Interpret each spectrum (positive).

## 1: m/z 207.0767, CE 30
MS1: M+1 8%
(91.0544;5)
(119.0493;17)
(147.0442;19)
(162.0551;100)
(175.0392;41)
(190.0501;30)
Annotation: Likely formula C10H10N2O3 ([M+H]+, ion C10H11N2O3+). Eluted at 88 s.
Candidates for C10H10N2O3 [M+H]+, with the chance of each: 2-amino-2-(5-hydroxy-1H-indol-3-yl)acetic acid, NC(C(=O)O)c1c[nH]c2ccc(O)cc12 6%; Caroxazone, NC(=O)CN1Cc2ccccc2OC1=O 4%; other 90%
Peak assignments: 190.0501 C10H8NO3+ (loss of NH3); 162.0551 C9H8NO2+ (loss of CH3NO); 147.0442 C9H7O2+ (loss of CH4N2O); 119.0493 C8H7O+ (loss of C2H4N2O2); 91.0544 C7H7+

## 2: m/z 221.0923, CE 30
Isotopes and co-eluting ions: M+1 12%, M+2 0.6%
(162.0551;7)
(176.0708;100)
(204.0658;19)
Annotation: Likely formula C11H12N2O3 ([M+H]+, ion C11H13N2O3+). Eluted at 90 s.
Candidates for C11H12N2O3 [M+H]+, with the chance of each: 5-hydroxy-l-tryptophan, NC(Cc1c[nH]c2ccc(O)cc12)C(=O)O 24%; 2-(5-methoxy-2-oxo-1,3-dihydroindol-3-yl)acetamide, COc1ccc2c(c1)C(CC(N)=O)C(=O)N2 5%; 2-(6-hydroxy-5-methoxy-1H-indol-3-yl)acetamide, COc1cc2c(CC(N)=O)c[nH]c2cc1O 5%; other 66%
Peak assignments: 204.0658 C11H10NO3+ (loss of NH3); 176.0708 C10H10NO2+ (loss of CH3NO); 162.0551 C9H8NO2+ (loss of C2H5NO)

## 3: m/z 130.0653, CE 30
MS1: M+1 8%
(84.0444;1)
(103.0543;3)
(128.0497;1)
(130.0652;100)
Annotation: Ion formula C9H8N+; adduct and structure open. Eluted at 82 s.
Peak assignments: 130.0652 precursor; 103.0543 C8H7+ (loss of HCN)

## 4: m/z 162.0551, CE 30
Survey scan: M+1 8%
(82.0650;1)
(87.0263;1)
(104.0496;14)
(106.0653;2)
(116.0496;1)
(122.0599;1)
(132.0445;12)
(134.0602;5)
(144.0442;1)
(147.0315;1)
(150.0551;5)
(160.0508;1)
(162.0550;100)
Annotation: Ion formula C9H8NO2+; adduct and structure open. Eluted at 89 s.
Peak assignments: 144.0442 C9H6NO+ (loss of H2O); 134.0602 C8H8NO+ (loss of CO); 132.0445 C8H6NO+ (loss of CH2O); 116.0496 C8H6N+ (loss of CH2O2); 106.0653 C7H8N+ (loss of C2O2); 104.0496 C7H6N+ (loss of C2H2O2)

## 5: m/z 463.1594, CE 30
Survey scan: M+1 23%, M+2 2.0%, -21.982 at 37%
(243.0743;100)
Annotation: Ion formula C22H24N4NaO6+; adduct and structure open. This ion alone may not settle the call. Eluted at 88 s.
Peak assignments: 243.0743 C11H12N2NaO3+

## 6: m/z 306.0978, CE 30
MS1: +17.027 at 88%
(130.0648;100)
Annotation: Ion formula C15H16NO6+; adduct and structure open. This ion alone may not settle the call. Eluted at 82 s.
Peak assignments: 130.0648 C9H8N+

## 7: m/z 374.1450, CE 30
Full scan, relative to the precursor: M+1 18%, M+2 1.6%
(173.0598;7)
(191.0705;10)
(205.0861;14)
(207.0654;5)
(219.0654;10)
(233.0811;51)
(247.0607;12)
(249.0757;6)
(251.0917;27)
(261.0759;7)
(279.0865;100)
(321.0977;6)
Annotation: Likely formula C16H20O9 ([M+NH4]+, ion C16H24NO9+). Eluted at 85 s.
Peak assignments: 321.0977 C16H17O7+ (loss of 2 H2O + NH3); 279.0865 C14H15O6+ (loss of C2H9NO3); 261.0759 C14H13O5+; 251.0917 C13H15O5+; 249.0757 C13H13O5+; 247.0607 C13H11O5+; 233.0811 C13H13O4+; 207.0654 C11H11O4+; 205.0861 C12H13O3+; 191.0705 C11H11O3+; 173.0598 C11H9O2+

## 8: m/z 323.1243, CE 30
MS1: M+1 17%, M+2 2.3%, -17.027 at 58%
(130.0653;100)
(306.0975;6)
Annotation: Ion formula C15H19N2O6+; adduct and structure open. Eluted at 82 s.
Candidates for C15H15NO6 [M+NH4]+, with the chance of each: O=C1OC2C(O)COC2(O)C1(O)Cc1c[nH]c2ccccc12 18%; O=C1OC2C(O)COC2(OCc2c[nH]c3ccccc23)C1O 6%; other 76%
Peak assignments: 306.0975 C15H16NO6+ (loss of NH3); 130.0653 C9H8N+

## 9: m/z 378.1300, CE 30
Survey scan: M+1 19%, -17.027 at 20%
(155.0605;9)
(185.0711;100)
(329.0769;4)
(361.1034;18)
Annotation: Ion formula C17H20N3O7+; adduct and structure open. Eluted at 81 s.
Peak assignments: 361.1034 C17H17N2O7+ (loss of NH3); 329.0769 C16H13N2O6+ (loss of CH7NO); 185.0711 C11H9N2O+; 155.0605 C10H7N2+

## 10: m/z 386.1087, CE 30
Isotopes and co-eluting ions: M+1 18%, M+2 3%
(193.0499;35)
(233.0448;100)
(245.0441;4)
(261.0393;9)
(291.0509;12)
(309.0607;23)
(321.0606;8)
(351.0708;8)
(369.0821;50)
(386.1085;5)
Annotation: Likely formula C16H16O10 ([M+NH4]+, ion C16H20NO10+). Eluted at 85 s.
Peak assignments: 386.1085 precursor; 369.0821 C16H17O10+ (loss of NH3); 351.0708 C16H15O9+ (loss of H2O + NH3); 321.0606 C15H13O8+ (loss of CH7NO2); 309.0607 C14H13O8+ (loss of C2H7NO2); 291.0509 C14H11O7+ (loss of C2H9NO3); 261.0393 C13H9O6+; 245.0441 C13H9O5+; 233.0448 C12H9O5+; 193.0499 C10H9O4+

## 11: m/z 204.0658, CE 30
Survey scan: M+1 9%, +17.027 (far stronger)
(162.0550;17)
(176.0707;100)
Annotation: Ion formula C11H10NO3+; adduct and structure open. Eluted at 87 s.
Peak assignments: 176.0707 C10H10NO2+ (loss of CO); 162.0550 C9H8NO2+ (loss of C2H2O)

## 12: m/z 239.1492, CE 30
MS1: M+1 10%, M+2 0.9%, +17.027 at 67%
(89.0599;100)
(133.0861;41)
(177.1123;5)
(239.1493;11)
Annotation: Ion formula C10H23O6+; adduct and structure open. Likely class: Organooxygen compounds. Eluted at 85 s.
Peak assignments: 239.1493 precursor; 177.1123 C8H17O4+ (loss of C2H6O2); 133.0861 C6H13O3+; 89.0599 C4H9O2+

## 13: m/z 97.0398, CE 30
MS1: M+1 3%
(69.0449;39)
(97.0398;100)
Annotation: Likely formula C4H4N2O ([M+H]+, ion C4H5N2O+). Eluted at 83 s.
Candidates for C4H4N2O [M+H]+, with the chance of each: 1H-imidazole-5-carbaldehyde, O=Cc1cnc[nH]1 49%; other 51%
Peak assignments: 97.0398 precursor; 69.0449 C3H5N2+ (loss of CO)

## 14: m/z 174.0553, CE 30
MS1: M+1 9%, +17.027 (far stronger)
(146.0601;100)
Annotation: Ion formula C10H8NO2+; adduct and structure open. Eluted at 89 s.
Candidates, with the chance of each: (2-oxo-2,3-dihydro-1H-indol-3-yl)acetic acid, O=C(O)CC1C(O)=Nc2ccccc21 as [M+H-H2O]+ 26%; N-Phenylmaleimide, O=C1C=CC(=O)N1c1ccccc1 as [M+H]+ 4%; other 70%
Peak assignments: 146.0601 C9H8NO+ (loss of CO)

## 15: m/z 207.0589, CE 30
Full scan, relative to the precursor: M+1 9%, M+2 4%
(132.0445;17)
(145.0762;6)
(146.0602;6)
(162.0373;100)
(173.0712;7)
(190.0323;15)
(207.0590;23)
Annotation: Likely formula C10H10N2OS ([M+H]+, ion C10H11N2OS+). Eluted at 81 s.
Peak assignments: 207.0590 precursor; 190.0323 C10H8NOS+ (loss of NH3); 173.0712 C10H9N2O+ (loss of H2S); 162.0373 C9H8NS+ (loss of CH3NO); 146.0602 C9H8NO+ (loss of CH3NS); 145.0762 C9H9N2+ (loss of CH2OS); 132.0445 C8H6NO+ (loss of C2H5NS)

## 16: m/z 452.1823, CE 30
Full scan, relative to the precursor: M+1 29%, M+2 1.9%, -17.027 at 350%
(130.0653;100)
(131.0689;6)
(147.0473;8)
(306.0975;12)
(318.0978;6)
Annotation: Tentative composition C24H26N3O6+. Eluted at 82 s.
Peak assignments: 318.0978 C16H16NO6+; 306.0975 C15H16NO6+; 130.0653 C9H8N+

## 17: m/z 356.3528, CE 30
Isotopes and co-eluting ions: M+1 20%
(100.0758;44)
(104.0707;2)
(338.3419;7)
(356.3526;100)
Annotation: Likely formula C22H45NO2 ([M+H]+, ion C22H46NO2+). Eluted at 85 s.
Candidates for C22H45NO2 [M+H]+, with the chance of each: 4-octadecyl-4-oxidomorpholin-4-ium, CCCCCCCCCCCCCCCCCC[N+]1([O-])CCOCC1 39%; other 61%
Peak assignments: 356.3526 precursor; 338.3419 C22H44NO+ (loss of H2O); 104.0707 C4H10NO2+; 100.0758 C5H10NO+

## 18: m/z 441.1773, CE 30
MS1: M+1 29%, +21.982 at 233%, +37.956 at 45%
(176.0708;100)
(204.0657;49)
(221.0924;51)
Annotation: Ion formula C22H25N4O6+; adduct and structure open. Eluted at 89 s.
Peak assignments: 221.0924 C11H13N2O3+; 204.0657 C11H10NO3+; 176.0708 C10H10NO2+

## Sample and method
Species: Arabidopsis thaliana
Acquired on: Thermo Q Exactive HF hybrid Orbitrap
Method: HILIC amide, positive mode
Material: plant tissue
Dataset: Arabidopsis Nit1 knockout metabolomics
